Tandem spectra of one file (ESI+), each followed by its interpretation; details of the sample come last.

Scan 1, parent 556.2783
over 50%: 556.278 [C24H49KNNaO7P+ precursor] 86.096 [C5H12N+] 104.107 [C5H14NO+] 497.209
20 to 50%: 133.083
5 to 20%: 371.229 364.195 497.881 498.217 162.953 538.330 72.074
up to 5%: 503.284
Identity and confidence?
Ion formula C24H49KNNaO7P+; adduct and structure open. This ion alone may not settle the call. Estimated probability 0.92. RT 11.7 min.

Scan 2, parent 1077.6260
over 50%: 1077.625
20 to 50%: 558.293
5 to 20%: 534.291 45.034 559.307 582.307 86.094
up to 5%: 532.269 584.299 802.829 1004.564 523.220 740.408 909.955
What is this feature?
No confident match or formula. RT 12.2 min.

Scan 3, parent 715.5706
over 50%: 184.073 [C5H15NO4P+]
5 to 20%: 715.568 [C40H80N2O6P+ precursor] 656.428 86.096 [C5H12N+] 98.984 [H4O4P+]
Which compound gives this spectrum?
Level 3: SM 35:2;O2 | C40H79N2O6P | [M+H]+. Only the total of carbons and double bonds is known. RT 10.5 min.

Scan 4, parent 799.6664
over 50%: 184.073 [C5H15NO4P+]
20 to 50%: 799.665 [C46H92N2O6P+ precursor]
5 to 20%: 86.098 740.521 725.546
Annotation?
Fragments are those of a sphingomyelin. Mass fits SM 41:2;O2, C46H91N2O6P, as [M+H]+. RT 10.5 min.

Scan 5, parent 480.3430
over 50%: 104.107 [C5H14NO+] 480.346 [C24H51NO6P+ precursor]
20 to 50%: 86.095 240.099 [C8H19NO5P+]
5 to 20%: 339.284 181.027 [C5H10O5P+] 309.186
up to 5%: 125.002
Annotation?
Level 3: C24H50NO6P | [M+H]+ | LPC O-16:1 or isomer. Belongs to ether lysophosphatidylcholine. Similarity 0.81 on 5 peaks. RT 11.3 min.

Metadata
Organism: Homo sapiens
MS platform: 6545 Q-TOF LC/MS
This injection: dose: 10 uL injection
Data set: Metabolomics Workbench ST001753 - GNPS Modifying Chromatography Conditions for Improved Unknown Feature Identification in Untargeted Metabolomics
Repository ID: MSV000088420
